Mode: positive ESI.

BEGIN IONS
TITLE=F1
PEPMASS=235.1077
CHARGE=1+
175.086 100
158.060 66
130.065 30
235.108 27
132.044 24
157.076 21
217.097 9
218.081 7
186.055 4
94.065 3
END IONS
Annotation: Composition C12H15N2O3+; not identified further. Retention time: 149 s.
Peak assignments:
- m/z 235.108 precursor
- m/z 218.081 C12H12NO3+ (loss of NH3)
- m/z 217.097 C12H13N2O2+ (loss of H2O)
- m/z 175.086 C10H11N2O+ (loss of C2H4O2)
- m/z 158.060 C10H8NO+ (loss of C2H7NO2)
- m/z 157.076 C10H9N2+ (loss of C2H6O3)
- m/z 132.044 C8H6NO+ (loss of C4H9NO2)
- m/z 130.065 C9H8N+ (loss of C3H7NO3)

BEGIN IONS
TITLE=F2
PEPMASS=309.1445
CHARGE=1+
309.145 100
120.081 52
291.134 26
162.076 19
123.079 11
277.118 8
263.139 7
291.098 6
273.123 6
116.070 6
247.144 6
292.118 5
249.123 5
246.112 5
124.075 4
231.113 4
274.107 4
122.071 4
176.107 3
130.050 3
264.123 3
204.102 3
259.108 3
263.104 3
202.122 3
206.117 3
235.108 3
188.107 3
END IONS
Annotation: C15H21N2O5+; most likely C15H20N2O5 as [M+H]+. No structure assigned. Class: Carboxylic acids and derivatives. Retention time: 153 s.
Peak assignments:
- m/z 309.145 precursor
- m/z 292.118 C15H18NO5+ (loss of NH3)
- m/z 291.134 C15H19N2O4+ (loss of H2O)
- m/z 277.118 C14H17N2O4+ (loss of CH4O)
- m/z 274.107 C15H16NO4+ (loss of H2O + NH3)
- m/z 273.123 C15H17N2O3+ (loss of 2 H2O)
- m/z 264.123 C14H18NO4+ (loss of CH3NO)
- m/z 263.139 C14H19N2O3+ (loss of CH2O2)
- m/z 259.108 C14H15N2O3+ (loss of CH6O2)
- m/z 249.123 C13H17N2O3+ (loss of C2H4O2)
- m/z 247.144 C14H19N2O2+ (loss of CH2O3)
- m/z 246.112 C14H16NO3+ (loss of CH5NO2)
- m/z 235.108 C12H15N2O3+ (loss of C3H6O2)
- m/z 231.113 C13H15N2O2+ (loss of C2H6O3)
- m/z 206.117 C12H16NO2+ (loss of C3H5NO3)
- m/z 204.102 C12H14NO2+ (loss of C3H7NO3)
- m/z 202.122 C13H16NO+ (loss of C2H5NO4)
- m/z 188.107 C12H14NO+ (loss of C3H7NO4)
- m/z 176.107 C11H14NO+ (loss of C4H7NO4)
- m/z 162.076 C6H12NO4+ (loss of C9H9NO)
- m/z 130.050 C5H8NO3+ (loss of C10H13NO2)
- m/z 124.075 C7H10NO+ (loss of C8H11NO4)
- m/z 120.081 C8H10N+ (loss of C7H11NO5)
- m/z 116.070 C5H10NO2+ (loss of C10H11NO3)

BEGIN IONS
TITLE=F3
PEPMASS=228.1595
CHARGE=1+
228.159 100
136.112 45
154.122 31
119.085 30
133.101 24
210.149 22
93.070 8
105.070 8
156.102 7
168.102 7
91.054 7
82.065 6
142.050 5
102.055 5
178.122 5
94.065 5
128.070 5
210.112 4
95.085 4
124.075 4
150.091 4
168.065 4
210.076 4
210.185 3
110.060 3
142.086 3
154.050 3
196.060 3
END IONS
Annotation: C12H22NO3+; most likely C12H21NO3 as [M+H]+. No structure assigned. Retention time: 157 s.
Peak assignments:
- m/z 228.159 precursor
- m/z 210.149 C12H20NO2+ (loss of H2O)
- m/z 178.122 C11H16NO+ (loss of CH6O2)
- m/z 168.102 C9H14NO2+ (loss of C3H8O)
- m/z 156.102 C8H14NO2+ (loss of C4H8O)
- m/z 154.122 C9H16NO+ (loss of C3H6O2)
- m/z 150.091 C9H12NO+ (loss of C3H10O2)
- m/z 142.086 C7H12NO2+ (loss of C5H10O)
- m/z 142.050 C6H8NO3+ (loss of C6H14)
- m/z 136.112 C9H14N+ (loss of C3H8O3)
- m/z 133.101 C10H13+ (loss of C2H9NO3)
- m/z 128.070 C6H10NO2+ (loss of C6H12O)
- m/z 124.075 C7H10NO+ (loss of C5H12O2)
- m/z 119.085 C9H11+ (loss of C3H11NO3)
- m/z 110.060 C6H8NO+ (loss of C6H14O2)
- m/z 105.070 C8H9+ (loss of C4H13NO3)
- m/z 102.055 C4H8NO2+ (loss of C8H14O)
- m/z 95.085 C7H11+ (loss of C5H11NO3)
- m/z 94.065 C6H8N+ (loss of C6H14O3)
- m/z 93.070 C7H9+ (loss of C5H13NO3)
- m/z 91.054 C7H7+ (loss of C5H15NO3)
- m/z 82.065 C5H8N+ (loss of C7H14O3)

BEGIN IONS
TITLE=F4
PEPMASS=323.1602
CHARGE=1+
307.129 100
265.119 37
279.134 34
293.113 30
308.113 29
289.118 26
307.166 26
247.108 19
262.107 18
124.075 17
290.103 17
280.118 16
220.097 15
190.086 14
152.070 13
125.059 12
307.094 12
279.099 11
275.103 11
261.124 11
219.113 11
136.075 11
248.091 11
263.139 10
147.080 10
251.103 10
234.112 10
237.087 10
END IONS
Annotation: Composition C16H23N2O5+; not identified further. Another ion of the same compound would help confirm this. Retention time: 155 s.
Peak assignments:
- m/z 307.129 C15H19N2O5+ (loss of CH4)
- m/z 293.113 C14H17N2O5+ (loss of C2H6)
- m/z 289.118 C15H17N2O4+ (loss of CH6O)
- m/z 280.118 C14H18NO5+ (loss of C2H5N)
- m/z 279.134 C14H19N2O4+ (loss of C2H4O)
- m/z 275.103 C14H15N2O4+ (loss of C2H8O)
- m/z 265.119 C13H17N2O4+ (loss of C3H6O)
- m/z 263.139 C14H19N2O3+ (loss of C2H4O2)
- m/z 262.107 C14H16NO4+ (loss of C2H7NO)
- m/z 248.091 C13H14NO4+ (loss of C3H9NO)
- m/z 247.108 C13H15N2O3+ (loss of C3H8O2)
- m/z 237.087 C11H13N2O4+ (loss of C5H10O)
- m/z 234.112 C13H16NO3+ (loss of C3H7NO2)
- m/z 220.097 C12H14NO3+ (loss of C4H9NO2)
- m/z 219.113 C12H15N2O2+ (loss of C4H8O3)
- m/z 190.086 C11H12NO2+ (loss of C5H11NO3)
- m/z 152.070 C8H10NO2+ (loss of C8H13NO3)
- m/z 147.080 C10H11O+ (loss of C6H12N2O4)
- m/z 136.075 C8H10NO+ (loss of C8H13NO4)
- m/z 125.059 C7H9O2+ (loss of C9H14N2O3)
- m/z 124.075 C7H10NO+ (loss of C9H13NO4)

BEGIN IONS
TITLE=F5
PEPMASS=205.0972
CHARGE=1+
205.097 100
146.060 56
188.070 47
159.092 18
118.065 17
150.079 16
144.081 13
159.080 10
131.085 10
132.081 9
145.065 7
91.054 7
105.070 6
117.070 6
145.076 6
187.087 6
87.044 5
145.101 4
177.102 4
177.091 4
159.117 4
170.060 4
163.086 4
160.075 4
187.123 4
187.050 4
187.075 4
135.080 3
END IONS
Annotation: Composition C11H13N2O2+; not identified further. Retention time: 150 s.
Peak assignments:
- m/z 205.097 precursor
- m/z 188.070 C11H10NO2+ (loss of NH3)
- m/z 187.087 C11H11N2O+ (loss of H2O)
- m/z 177.102 C10H13N2O+ (loss of CO)
- m/z 170.060 C11H8NO+ (loss of H2O + NH3)
- m/z 163.086 C9H11N2O+ (loss of C2H2O)
- m/z 160.075 C10H10NO+ (loss of CH3NO)
- m/z 159.092 C10H11N2+ (loss of CH2O2)
- m/z 150.079 C8H10N2O+•
- m/z 146.060 C9H8NO+ (loss of C2H5NO)
- m/z 145.076 C9H9N2+ (loss of C2H4O2)
- m/z 145.065 C10H9O+ (loss of CH4N2O)
- m/z 144.081 C10H10N+ (loss of CH3NO2)
- m/z 135.080 C9H11O+ (loss of C2H2N2O)
- m/z 132.081 C9H10N+ (loss of C2H3NO2)
- m/z 131.085 C10H11+ (loss of CH2N2O2)
- m/z 118.065 C8H8N+ (loss of C3H5NO2)
- m/z 117.070 C9H9+ (loss of C2H4N2O2)
- m/z 105.070 C8H9+ (loss of C3H4N2O2)
- m/z 91.054 C7H7+ (loss of C4H6N2O2)
- m/z 87.044 C4H7O2+ (loss of C7H6N2)

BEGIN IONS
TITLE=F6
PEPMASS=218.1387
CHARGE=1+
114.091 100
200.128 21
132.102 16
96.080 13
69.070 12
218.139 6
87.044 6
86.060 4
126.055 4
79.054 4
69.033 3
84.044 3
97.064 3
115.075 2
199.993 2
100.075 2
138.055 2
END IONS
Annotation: Composition C10H20NO4+; not identified further. Retention time: 157 s.
Peak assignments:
- m/z 218.139 precursor
- m/z 200.128 C10H18NO3+ (loss of H2O)
- m/z 132.102 C6H14NO2+ (loss of C4H6O2)
- m/z 114.091 C6H12NO+ (loss of C4H8O3)
- m/z 96.080 C6H10N+ (loss of C4H10O4)
- m/z 87.044 C4H7O2+ (loss of C6H13NO2)
- m/z 86.060 C4H8NO+ (loss of C6H12O3)
- m/z 69.070 C5H9+ (loss of C5H11NO4)

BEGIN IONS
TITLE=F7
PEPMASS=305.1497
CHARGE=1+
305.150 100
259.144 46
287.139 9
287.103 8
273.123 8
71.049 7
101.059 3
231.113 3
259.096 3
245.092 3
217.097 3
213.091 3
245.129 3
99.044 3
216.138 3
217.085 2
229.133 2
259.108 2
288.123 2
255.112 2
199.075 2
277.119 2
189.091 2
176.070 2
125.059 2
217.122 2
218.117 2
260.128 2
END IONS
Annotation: Composition C16H21N2O4+; not identified further. Retention time: 154 s.
Peak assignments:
- m/z 305.150 precursor
- m/z 288.123 C16H18NO4+ (loss of NH3)
- m/z 287.139 C16H19N2O3+ (loss of H2O)
- m/z 273.123 C15H17N2O3+ (loss of CH4O)
- m/z 260.128 C15H18NO3+ (loss of CH3NO)
- m/z 259.144 C15H19N2O2+ (loss of CH2O2)
- m/z 259.096 C15H15O4+ (loss of CH6N2)
- m/z 255.112 C15H15N2O2+ (loss of CH6O2)
- m/z 245.129 C14H17N2O2+ (loss of C2H4O2)
- m/z 245.092 C13H13N2O3+ (loss of C3H8O)
- m/z 231.113 C13H15N2O2+ (loss of C3H6O2)
- m/z 229.133 C14H17N2O+ (loss of C2H4O3)
- m/z 218.117 C13H16NO2+ (loss of C3H5NO2)
- m/z 217.122 C14H17O2+ (loss of C2H4N2O2)
- m/z 217.097 C12H13N2O2+ (loss of C4H8O2)
- m/z 217.085 C13H13O3+ (loss of C3H8N2O)
- m/z 216.138 C14H18NO+ (loss of C2H3NO3)
- m/z 213.091 C14H13O2+ (loss of C2H8N2O2)
- m/z 199.075 C13H11O2+ (loss of C3H10N2O2)
- m/z 189.091 C12H13O2+ (loss of C4H8N2O2)
- m/z 176.070 C10H10NO2+ (loss of C6H11NO2)
- m/z 125.059 C7H9O2+ (loss of C9H12N2O2)
- m/z 101.059 C5H9O2+
- m/z 99.044 C5H7O2+
- m/z 71.049 C4H7O+

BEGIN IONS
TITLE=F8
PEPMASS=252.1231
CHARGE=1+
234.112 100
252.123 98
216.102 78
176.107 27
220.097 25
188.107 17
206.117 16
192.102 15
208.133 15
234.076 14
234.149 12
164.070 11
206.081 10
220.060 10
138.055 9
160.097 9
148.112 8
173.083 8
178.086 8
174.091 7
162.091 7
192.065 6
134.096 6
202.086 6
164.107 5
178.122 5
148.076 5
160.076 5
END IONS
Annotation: C13H18NO4+; most likely C13H17NO4 as [M+H]+. No structure assigned. Retention time: 154 s.
Peak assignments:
- m/z 252.123 precursor
- m/z 234.112 C13H16NO3+ (loss of H2O)
- m/z 220.097 C12H14NO3+ (loss of CH4O)
- m/z 216.102 C13H14NO2+ (loss of 2 H2O)
- m/z 208.133 C12H18NO2+ (loss of CO2)
- m/z 206.117 C12H16NO2+ (loss of CH2O2)
- m/z 206.081 C11H12NO3+ (loss of C2H6O)
- m/z 202.086 C12H12NO2+ (loss of CH6O2)
- m/z 192.102 C11H14NO2+ (loss of C2H4O2)
- m/z 192.065 C10H10NO3+ (loss of C3H8O)
- m/z 188.107 C12H14NO+ (loss of CH2O2 + H2O)
- m/z 178.122 C11H16NO+ (loss of C2H2O3)
- m/z 178.086 C10H12NO2+ (loss of C3H6O2)
- m/z 176.107 C11H14NO+ (loss of C2H4O3)
- m/z 174.091 C11H12NO+ (loss of C2H6O3)
- m/z 164.107 C10H14NO+ (loss of C3H4O3)
- m/z 164.070 C9H10NO2+ (loss of C4H8O2)
- m/z 162.091 C10H12NO+ (loss of C3H6O3)
- m/z 160.097 C7H14NO3+ (loss of C6H4O)
- m/z 160.076 C10H10NO+ (loss of C3H8O3)
- m/z 148.112 C10H14N+ (loss of C3H4O4)
- m/z 148.076 C9H10NO+ (loss of C4H8O3)
- m/z 138.055 C7H8NO2+ (loss of C6H10O2)
- m/z 134.096 C9H12N+ (loss of C4H6O4)

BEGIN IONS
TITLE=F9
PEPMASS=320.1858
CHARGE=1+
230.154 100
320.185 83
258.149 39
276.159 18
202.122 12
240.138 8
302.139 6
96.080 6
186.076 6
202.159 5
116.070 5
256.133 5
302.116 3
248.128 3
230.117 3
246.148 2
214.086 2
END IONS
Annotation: Composition C18H26NO4+; not identified further. Retention time: 160 s.
Peak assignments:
- m/z 320.185 precursor
- m/z 276.159 C16H22NO3+ (loss of C2H4O)
- m/z 258.149 C16H20NO2+ (loss of C2H6O2)
- m/z 256.133 C16H18NO2+ (loss of C2H8O2)
- m/z 240.138 C16H18NO+ (loss of C2H8O3)
- m/z 230.154 C15H20NO+ (loss of C3H6O3)
- m/z 202.159 C14H20N+ (loss of C4H6O4)
- m/z 202.122 C13H16NO+ (loss of C5H10O3)
- m/z 186.076 C8H12NO4+ (loss of C10H14)
- m/z 116.070 C5H10NO2+
- m/z 96.080 C6H10N+

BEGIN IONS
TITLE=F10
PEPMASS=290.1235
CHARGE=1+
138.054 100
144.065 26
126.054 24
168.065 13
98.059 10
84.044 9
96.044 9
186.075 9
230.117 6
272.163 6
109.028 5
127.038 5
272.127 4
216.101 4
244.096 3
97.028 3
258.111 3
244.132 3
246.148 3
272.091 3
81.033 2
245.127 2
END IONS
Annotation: Composition C12H20NO7+; not identified further. Class: Organooxygen compounds. Retention time: 156 s.
Possible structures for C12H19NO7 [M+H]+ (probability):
- C=C(C)C(=O)OC1OC(CO)C(O)C(O)C1NC(C)=O (0.13)
- CC(=O)N(C(=O)C1CC1)C1C(O)OC(CO)C(O)C1O (in silico) (0.04)
- C=C(C)C(=O)OCC1OC(O)C(NC(C)=O)C(O)C1O (0.03)
- something else (0.80)
Peak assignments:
- m/z 186.075 C8H12NO4+ (loss of C4H8O3)
- m/z 168.065 C8H10NO3+ (loss of C4H10O4)
- m/z 144.065 C6H10NO3+ (loss of C6H10O4)
- m/z 138.054 C7H8NO2+ (loss of C5H12O5)
- m/z 127.038 C6H7O3+ (loss of C6H13NO4)
- m/z 126.054 C6H8NO2+ (loss of C6H12O5)
- m/z 109.028 C6H5O2+ (loss of C6H15NO5)
- m/z 98.059 C5H8NO+ (loss of C7H12O6)
- m/z 96.044 C5H6NO+ (loss of C7H14O6)
- m/z 84.044 C4H6NO+

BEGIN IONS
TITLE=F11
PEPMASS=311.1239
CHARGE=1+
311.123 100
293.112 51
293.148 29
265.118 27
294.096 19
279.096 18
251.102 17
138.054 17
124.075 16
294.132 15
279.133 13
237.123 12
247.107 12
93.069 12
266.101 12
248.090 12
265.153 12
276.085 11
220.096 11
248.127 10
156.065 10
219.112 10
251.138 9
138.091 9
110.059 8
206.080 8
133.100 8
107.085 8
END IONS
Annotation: Composition C14H19N2O6+; not identified further. Retention time: 160 s.
Peak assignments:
- m/z 311.123 precursor
- m/z 293.112 C14H17N2O5+ (loss of H2O)
- m/z 279.096 C13H15N2O5+ (loss of CH4O)
- m/z 276.085 C14H14NO5+ (loss of H2O + NH3)
- m/z 265.118 C13H17N2O4+ (loss of CH2O2)
- m/z 251.102 C12H15N2O4+ (loss of C2H4O2)
- m/z 248.090 C13H14NO4+ (loss of CH5NO2)
- m/z 247.107 C13H15N2O3+ (loss of CH2O2 + H2O)
- m/z 237.123 C12H17N2O3+ (loss of C2H2O3)
- m/z 220.096 C12H14NO3+ (loss of C2H5NO3)
- m/z 219.112 C12H15N2O2+ (loss of C2H4O4)
- m/z 206.080 C11H12NO3+ (loss of C3H7NO3)
- m/z 156.065 C7H10NO3+ (loss of C7H9NO3)
- m/z 138.091 C8H12NO+ (loss of C6H7NO5)
- m/z 138.054 C7H8NO2+ (loss of C7H11NO4)
- m/z 133.100 C10H13+ (loss of C4H6N2O6)
- m/z 124.075 C7H10NO+ (loss of C7H9NO5)
- m/z 110.059 C6H8NO+
- m/z 107.085 C8H11+
- m/z 93.069 C7H9+

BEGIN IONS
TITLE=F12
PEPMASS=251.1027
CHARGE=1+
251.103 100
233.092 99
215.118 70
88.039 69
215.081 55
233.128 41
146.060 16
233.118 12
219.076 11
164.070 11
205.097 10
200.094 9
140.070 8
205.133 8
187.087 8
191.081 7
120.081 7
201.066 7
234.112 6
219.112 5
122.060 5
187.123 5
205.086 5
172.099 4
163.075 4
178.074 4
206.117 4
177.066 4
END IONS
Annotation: Composition C12H15N2O4+; not identified further. Retention time: 151 s.
Peak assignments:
- m/z 251.103 precursor
- m/z 233.092 C12H13N2O3+ (loss of H2O)
- m/z 219.076 C11H11N2O3+ (loss of CH4O)
- m/z 215.081 C12H11N2O2+ (loss of 2 H2O)
- m/z 205.097 C11H13N2O2+ (loss of CH2O2)
- m/z 201.066 C11H9N2O2+ (loss of CH6O2)
- m/z 191.081 C10H11N2O2+ (loss of C2H4O2)
- m/z 187.087 C11H11N2O+ (loss of CH2O2 + H2O)
- m/z 177.066 C9H9N2O2+ (loss of C3H6O2)
- m/z 164.070 C9H10NO2+ (loss of C3H5NO2)
- m/z 163.075 C10H11O2+ (loss of C2H4N2O2)
- m/z 146.060 C9H8NO+ (loss of C3H7NO3)
- m/z 140.070 C7H10NO2+ (loss of C5H5NO2)
- m/z 122.060 C7H8NO+ (loss of C5H7NO3)
- m/z 120.081 C8H10N+ (loss of C4H5NO4)
- m/z 88.039 C3H6NO2+ (loss of C9H9NO2)

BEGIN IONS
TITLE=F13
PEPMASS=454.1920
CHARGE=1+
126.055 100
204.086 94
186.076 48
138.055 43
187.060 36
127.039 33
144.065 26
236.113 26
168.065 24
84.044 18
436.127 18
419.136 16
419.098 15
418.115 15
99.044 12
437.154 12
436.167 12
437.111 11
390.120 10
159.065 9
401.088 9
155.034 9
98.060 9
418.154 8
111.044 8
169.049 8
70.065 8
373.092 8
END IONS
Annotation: C18H32NO12+; most likely C18H31NO12 as [M+H]+. No structure assigned. Class: Organooxygen compounds. Retention time: 158 s.
Peak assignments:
- m/z 236.113 C9H18NO6+
- m/z 204.086 C8H14NO5+
- m/z 187.060 C8H11O5+
- m/z 186.076 C8H12NO4+
- m/z 169.049 C8H9O4+
- m/z 168.065 C8H10NO3+
- m/z 159.065 C7H11O4+
- m/z 155.034 C7H7O4+
- m/z 144.065 C6H10NO3+
- m/z 138.055 C7H8NO2+
- m/z 127.039 C6H7O3+
- m/z 126.055 C6H8NO2+
- m/z 111.044 C6H7O2+
- m/z 99.044 C5H7O2+
- m/z 98.060 C5H8NO+
- m/z 84.044 C4H6NO+
- m/z 70.065 C4H8N+

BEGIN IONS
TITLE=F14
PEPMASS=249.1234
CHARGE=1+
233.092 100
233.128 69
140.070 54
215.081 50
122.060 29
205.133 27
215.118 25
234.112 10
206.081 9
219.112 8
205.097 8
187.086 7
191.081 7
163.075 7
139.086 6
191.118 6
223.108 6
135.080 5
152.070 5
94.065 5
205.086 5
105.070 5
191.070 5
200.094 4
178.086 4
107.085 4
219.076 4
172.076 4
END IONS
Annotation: Best ion formula, uncertain: C13H17N2O3+. May be an in-source fragment. Retention time: 153 s.
Peak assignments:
- m/z 233.092 C12H13N2O3+ (loss of CH4)
- m/z 223.108 C11H15N2O3+ (loss of C2H2)
- m/z 219.112 C12H15N2O2+ (loss of CH2O)
- m/z 219.076 C11H11N2O3+ (loss of C2H6)
- m/z 215.081 C12H11N2O2+ (loss of CH6O)
- m/z 206.081 C11H12NO3+ (loss of C2H5N)
- m/z 205.133 C12H17N2O+ (loss of CO2)
- m/z 205.097 C11H13N2O2+ (loss of C2H4O)
- m/z 205.086 C12H13O3+ (loss of CH4N2)
- m/z 191.118 C11H15N2O+ (loss of C2H2O2)
- m/z 191.081 C10H11N2O2+ (loss of C3H6O)
- m/z 191.070 C11H11O3+ (loss of C2H6N2)
- m/z 187.086 C11H11N2O+ (loss of C2H6O2)
- m/z 178.086 C10H12NO2+ (loss of C3H5NO)
- m/z 163.075 C10H11O2+ (loss of C3H6N2O)
- m/z 152.070 C8H10NO2+ (loss of C5H7NO)
- m/z 140.070 C7H10NO2+ (loss of C6H7NO)
- m/z 139.086 C7H11N2O+ (loss of C6H6O2)
- m/z 135.080 C9H11O+ (loss of C4H6N2O2)
- m/z 122.060 C7H8NO+ (loss of C6H9NO2)
- m/z 107.085 C8H11+ (loss of C5H6N2O3)
- m/z 105.070 C8H9+ (loss of C5H8N2O3)
- m/z 94.065 C6H8N+ (loss of C7H9NO3)

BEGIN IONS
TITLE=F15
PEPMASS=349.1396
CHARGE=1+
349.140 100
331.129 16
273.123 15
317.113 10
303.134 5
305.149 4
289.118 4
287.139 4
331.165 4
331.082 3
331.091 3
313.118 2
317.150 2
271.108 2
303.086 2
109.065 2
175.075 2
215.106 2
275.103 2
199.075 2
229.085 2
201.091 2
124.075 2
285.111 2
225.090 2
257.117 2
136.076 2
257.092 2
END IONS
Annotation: Composition C17H21N2O6+; not identified further. Retention time: 155 s.
Peak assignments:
- m/z 349.140 precursor
- m/z 331.129 C17H19N2O5+ (loss of H2O)
- m/z 317.113 C16H17N2O5+ (loss of CH4O)
- m/z 313.118 C17H17N2O4+ (loss of 2 H2O)
- m/z 305.149 C16H21N2O4+ (loss of CO2)
- m/z 303.134 C16H19N2O4+ (loss of CH2O2)
- m/z 303.086 C16H15O6+ (loss of CH6N2)
- m/z 289.118 C15H17N2O4+ (loss of C2H4O2)
- m/z 287.139 C16H19N2O3+ (loss of CH2O3)
- m/z 275.103 C14H15N2O4+ (loss of C3H6O2)
- m/z 273.123 C15H17N2O3+ (loss of C2H4O3)
- m/z 271.108 C15H15N2O3+ (loss of C2H6O3)
- m/z 257.117 C16H17O3+ (loss of CH4N2O3)
- m/z 257.092 C14H13N2O3+ (loss of C3H8O3)
- m/z 229.085 C14H13O3+ (loss of C3H8N2O3)
- m/z 225.090 C15H13O2+ (loss of C2H8N2O4)
- m/z 215.106 C14H15O2+ (loss of C3H6N2O4)
- m/z 201.091 C13H13O2+ (loss of C4H8N2O4)
- m/z 199.075 C13H11O2+ (loss of C4H10N2O4)
- m/z 175.075 C11H11O2+ (loss of C6H10N2O4)
- m/z 136.076 C8H10NO+
- m/z 124.075 C7H10NO+
- m/z 109.065 C7H9O+

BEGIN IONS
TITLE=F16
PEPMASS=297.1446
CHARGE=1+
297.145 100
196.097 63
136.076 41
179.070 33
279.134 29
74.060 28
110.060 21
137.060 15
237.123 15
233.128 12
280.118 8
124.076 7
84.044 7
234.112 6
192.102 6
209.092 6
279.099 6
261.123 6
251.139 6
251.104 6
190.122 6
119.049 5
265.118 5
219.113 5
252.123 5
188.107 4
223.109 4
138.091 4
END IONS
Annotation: C14H21N2O5+; most likely C14H20N2O5 as [M+H]+. No structure assigned. Retention time: 154 s.
Peak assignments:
- m/z 297.145 precursor
- m/z 280.118 C14H18NO5+ (loss of NH3)
- m/z 279.134 C14H19N2O4+ (loss of H2O)
- m/z 265.118 C13H17N2O4+ (loss of CH4O)
- m/z 261.123 C14H17N2O3+ (loss of 2 H2O)
- m/z 252.123 C13H18NO4+ (loss of CH3NO)
- m/z 251.139 C13H19N2O3+ (loss of CH2O2)
- m/z 237.123 C12H17N2O3+ (loss of C2H4O2)
- m/z 234.112 C13H16NO3+ (loss of CH5NO2)
- m/z 233.128 C13H17N2O2+ (loss of CH2O2 + H2O)
- m/z 219.113 C12H15N2O2+ (loss of C2H6O3)
- m/z 209.092 C10H13N2O3+ (loss of C4H8O2)
- m/z 196.097 C10H14NO3+ (loss of C4H7NO2)
- m/z 192.102 C11H14NO2+ (loss of C3H7NO3)
- m/z 190.122 C12H16NO+ (loss of C2H5NO4)
- m/z 188.107 C12H14NO+ (loss of C2H7NO4)
- m/z 179.070 C10H11O3+ (loss of C4H10N2O2)
- m/z 138.091 C8H12NO+ (loss of C6H9NO4)
- m/z 137.060 C8H9O2+ (loss of C6H12N2O3)
- m/z 136.076 C8H10NO+ (loss of C6H11NO4)
- m/z 124.076 C7H10NO+ (loss of C7H11NO4)
- m/z 119.049 C8H7O+ (loss of C6H14N2O4)
- m/z 110.060 C6H8NO+ (loss of C8H13NO4)
- m/z 84.044 C4H6NO+
- m/z 74.060 C3H8NO+

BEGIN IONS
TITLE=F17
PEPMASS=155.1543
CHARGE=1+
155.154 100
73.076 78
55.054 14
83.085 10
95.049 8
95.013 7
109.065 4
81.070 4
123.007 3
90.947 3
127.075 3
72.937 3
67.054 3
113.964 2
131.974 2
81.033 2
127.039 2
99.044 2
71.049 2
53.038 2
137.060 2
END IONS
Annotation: Composition C9H19N2+; not identified further. Retention time: 155 s.
Peak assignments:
- m/z 155.154 precursor
- m/z 83.085 C6H11+ (loss of C3H8N2)
- m/z 81.070 C6H9+ (loss of C3H10N2)
- m/z 73.076 C3H9N2+ (loss of C6H10)
- m/z 55.054 C4H7+ (loss of C5H12N2)

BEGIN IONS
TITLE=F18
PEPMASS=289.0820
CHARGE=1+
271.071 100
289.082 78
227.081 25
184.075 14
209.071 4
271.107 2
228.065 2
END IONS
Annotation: Best ion formula, uncertain: C14H13N2O5+. May be an in-source fragment. Retention time: 148 s.
Peak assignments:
- m/z 289.082 precursor
- m/z 271.071 C14H11N2O4+ (loss of H2O)
- m/z 227.081 C13H11N2O2+ (loss of CH2O3)
- m/z 209.071 C13H9N2O+ (loss of CH4O4)
- m/z 184.075 C12H10NO+ (loss of C2H3NO4)

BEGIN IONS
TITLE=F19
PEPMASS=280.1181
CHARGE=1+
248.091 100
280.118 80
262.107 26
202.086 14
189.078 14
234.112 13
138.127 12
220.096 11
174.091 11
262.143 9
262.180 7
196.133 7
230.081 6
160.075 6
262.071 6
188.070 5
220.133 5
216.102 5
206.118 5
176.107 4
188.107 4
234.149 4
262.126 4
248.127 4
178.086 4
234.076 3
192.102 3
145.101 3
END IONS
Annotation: Composition C14H18NO5+; not identified further. Retention time: 158 s.
Peak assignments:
- m/z 280.118 precursor
- m/z 262.107 C14H16NO4+ (loss of H2O)
- m/z 248.091 C13H14NO4+ (loss of CH4O)
- m/z 234.112 C13H16NO3+ (loss of CH2O2)
- m/z 230.081 C13H12NO3+ (loss of CH6O2)
- m/z 220.096 C12H14NO3+ (loss of C2H4O2)
- m/z 216.102 C13H14NO2+ (loss of CH2O2 + H2O)
- m/z 206.118 C12H16NO2+ (loss of C2H2O3)
- m/z 202.086 C12H12NO2+ (loss of C2H6O3)
- m/z 196.133 C11H18NO2+ (loss of C3O3)
- m/z 189.078 C11H11NO2+•
- m/z 188.070 C11H10NO2+ (loss of C3H8O3)
- m/z 176.107 C11H14NO+ (loss of C3H4O4)
- m/z 174.091 C11H12NO+ (loss of C3H6O4)
- m/z 160.075 C10H10NO+ (loss of C4H8O4)

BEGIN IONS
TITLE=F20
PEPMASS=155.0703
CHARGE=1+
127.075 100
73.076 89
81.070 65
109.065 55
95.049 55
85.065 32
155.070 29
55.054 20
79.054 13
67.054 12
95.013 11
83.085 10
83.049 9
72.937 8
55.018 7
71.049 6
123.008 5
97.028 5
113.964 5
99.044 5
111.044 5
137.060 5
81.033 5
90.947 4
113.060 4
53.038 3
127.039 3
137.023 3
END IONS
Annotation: Composition C8H11O3+; not identified further. Retention time: 152 s.
Peak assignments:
- m/z 155.070 precursor
- m/z 137.060 C8H9O2+ (loss of H2O)
- m/z 127.075 C7H11O2+ (loss of CO)
- m/z 111.044 C6H7O2+ (loss of C2H4O)
- m/z 109.065 C7H9O+ (loss of CH2O2)
- m/z 99.044 C5H7O2+ (loss of C3H4O)
- m/z 97.028 C5H5O2+ (loss of C3H6O)
- m/z 95.049 C6H7O+ (loss of C2H4O2)
- m/z 95.013 C5H3O2+ (loss of C3H8O)
- m/z 85.065 C5H9O+ (loss of C3H2O2)
- m/z 83.085 C6H11+ (loss of C2O3)
- m/z 83.049 C5H7O+ (loss of C3H4O2)
- m/z 81.070 C6H9+ (loss of C2H2O3)
- m/z 81.033 C5H5O+ (loss of C3H6O2)
- m/z 79.054 C6H7+ (loss of C2H4O3)
- m/z 71.049 C4H7O+ (loss of C4H4O2)
- m/z 67.054 C5H7+ (loss of C3H4O3)
- m/z 55.054 C4H7+ (loss of C4H4O3)
- m/z 55.018 C3H3O+ (loss of C5H8O2)

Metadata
Mass spectrometer: Orbitrap Fusion Lumos
Material: marine dissolved organic matter
Method: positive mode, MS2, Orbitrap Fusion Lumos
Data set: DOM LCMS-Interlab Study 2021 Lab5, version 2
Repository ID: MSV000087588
